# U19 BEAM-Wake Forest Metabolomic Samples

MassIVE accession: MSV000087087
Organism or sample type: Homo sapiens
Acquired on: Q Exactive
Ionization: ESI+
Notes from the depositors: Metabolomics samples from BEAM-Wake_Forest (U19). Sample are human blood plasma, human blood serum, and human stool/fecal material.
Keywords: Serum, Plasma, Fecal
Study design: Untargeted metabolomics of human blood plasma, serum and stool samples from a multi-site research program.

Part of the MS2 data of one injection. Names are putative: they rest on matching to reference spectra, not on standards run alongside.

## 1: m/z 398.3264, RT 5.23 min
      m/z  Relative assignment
  60.0812       102 C3H10N+
  85.0285      1000 C4H5O2+
  86.0318        41
 398.3265       212 precursor
What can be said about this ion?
CAR 16:1, C23H43NO4, [M+H]+; acylcarnitine by its class-specific fragments. Double-bond position and branching are not determined.

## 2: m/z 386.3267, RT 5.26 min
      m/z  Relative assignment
  60.0812       115 C3H10N+
  85.0285      1000 C4H5O2+
  86.0319        41
  89.0598        89
 133.0863        66
 327.2531        78 C19H35O4+ (loss of C3H9N)
 386.3267       422 precursor
Identity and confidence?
Fragments are those of a acylcarnitine. Mass fits CAR 15:0, C22H43NO4, as [M+H]+.

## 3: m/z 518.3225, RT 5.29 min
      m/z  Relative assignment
  86.0965       130 C5H12N+
 104.1071      1000 C5H14NO+
 105.1105        52
 146.9821       135 C2H5NaO4P+
 313.2731        65 C19H37O3+
 459.2487       231 C21H41NaO7P+ (loss of C3H9N)
 460.2514        48
Best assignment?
C24H50NO7P, seen as [M+Na]+: LPC 16:0.

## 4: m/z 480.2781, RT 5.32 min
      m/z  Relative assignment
  55.0548        67   C4H7+
  67.0547       115   C5H7+
  69.0703       118   C5H9+
  81.0702       159   C6H9+
  89.0599        70
  93.0701        97   C7H9+
  95.0858       150  C7H11+
  97.1013        89  C7H13+
 107.0857        80  C8H11+
 109.1015        92  C8H13+
 121.1016        77  C9H13+
 133.0865        55
 133.1017        58 C10H13+
 139.1124        93 C9H15O+
 142.0325       227 C6H8NOS+
 147.1171        53 C11H15+
 165.0914       128 C10H13O2+
 184.0431      1000 C8H10NO2S+
 185.0468        89
 238.1265        79 C13H20NOS+
 279.2325       334 C18H31O2+
 280.1372       163 C15H22NO2S+
 280.2356        57
 308.1321       118 C16H22NO3S+
 308.2957       141 C20H38NO+
 350.1424        84 C18H24NO4S+
 420.2567        72 C24H38NO3S+ (loss of C2H4O2)
 462.2679        60 C26H40NO4S+ (loss of H2O)
What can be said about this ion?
Composition C26H42NO5S+; not identified further.

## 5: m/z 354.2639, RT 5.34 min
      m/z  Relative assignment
  67.0546        80   C5H7+
  69.0703        49   C5H9+
  71.0857        56  C5H11+
  81.0701        55   C6H9+
  93.0699        77   C7H9+
 107.0857       118  C8H11+
 109.1015       150  C8H13+
 119.0861        42  C9H11+
 125.0965        47 C8H13O+
 135.0807        60 C9H11O+
 151.1122        58 C10H15O+
 153.0912        80 C9H13O2+
 165.0912       181 C10H13O2+
 166.0945        48
 171.1017        84 C9H15O3+
 179.1069       241 C11H15O2+
 193.1230       315 C12H17O2+
 194.1267        63
 245.1905        61 C17H25O+
 263.2008        55 C17H27O2+ (loss of C3H9NO2)
 291.1955      1000 C18H27O3+ (loss of C2H9NO)
 292.1994       247
 308.8992        49
 309.2065        69 C18H29O4+ (loss of C2H7N)
Which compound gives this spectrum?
Ion C20H36NO4+, likely [M+NH4]+ of C20H32O4; structure open.
Possible structures for C20H32O4 [M+NH4]+ (probability): CCCCCc1ccc(C(=O)CCCCCCCC(=O)OCC)o1 (in silico): 11% | something else: 89%

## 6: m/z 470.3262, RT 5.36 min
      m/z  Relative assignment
  60.0812        79 C3H10N+
  67.0546       118   C5H7+
  79.0544       100   C6H7+
  81.0700       108   C6H9+
  85.0285      1000 C4H5O2+
  91.0542        81   C7H7+
  93.0699        86   C7H9+
  95.0855        84  C7H11+
 105.0700        52   C8H9+
 109.1014        47  C8H13+
 119.0858        64  C9H11+
 121.1013        43  C9H13+
 129.0701        46  C10H9+
 131.0859        85 C10H11+
 470.3259       138 precursor
What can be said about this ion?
Composition C29H44NO4+; not identified further. Likely class: Fatty Acyls.

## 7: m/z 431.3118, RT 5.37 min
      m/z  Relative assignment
  59.0496       313  C3H7O+
  60.0449       145 C2H6NO+
  69.0702        41   C5H9+
  81.0702        47   C6H9+
  83.0857        40  C6H11+
  88.0394        40 C3H6NO2+
  89.0598       136
  90.9767       201
  95.0855        53  C7H11+
  97.1013        53  C7H13+
 106.0500       534 C3H8NO3+
 116.0344       127 C4H6NO3+
 117.0911        62 C6H13O2+
 119.0859        56  C9H11+
 133.0863       102
 145.0611      1000 C5H9N2O3+
 146.0643        52
 158.9642       142
 163.0714        83 C5H11N2O4+
 226.9514        93
 233.2264        44 C17H29+
 280.2636       164 C18H34NO+
 298.2739       186 C18H36NO2+
 326.2691       250 C19H36NO3+
 327.2720        60
 395.2900        70 C22H39N2O4+ (loss of 2 H2O)
 413.3008       144 C22H41N2O5+ (loss of H2O)
 414.3039        41
What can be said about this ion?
Ion C22H43N2O6+, likely [M+H]+ of C22H42N2O6; structure open.
Possible structures for C22H42N2O6 [M+H]+ (probability): N-3-hydroxy-13-methyl-hexadecanoyl glycyl-serine, CC(C)CCCCCCCCCCCC(O)CC(=O)NCC(=O)NC(CO)C(=O)O: 30% | CCCCCCCCCCCCCCC(O)CC(=O)NCC(=O)NC(CO)C(=O)O (in silico): 3% | CCCC(C)CCCCCCCCCC(O)CC(=O)NCC(=O)NC(CO)C(=O)O: 3% | something else: 64%

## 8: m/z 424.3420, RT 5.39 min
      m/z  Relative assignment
  60.0812       157 C3H10N+
  69.0702        75   C5H9+
  83.0857        47  C6H11+
  85.0285      1000 C4H5O2+
  86.0319        49
 144.1022        41 C7H14NO2+
 357.1476        57
 424.3423       364 precursor
Best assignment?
Composition C25H46NO4+; not identified further.
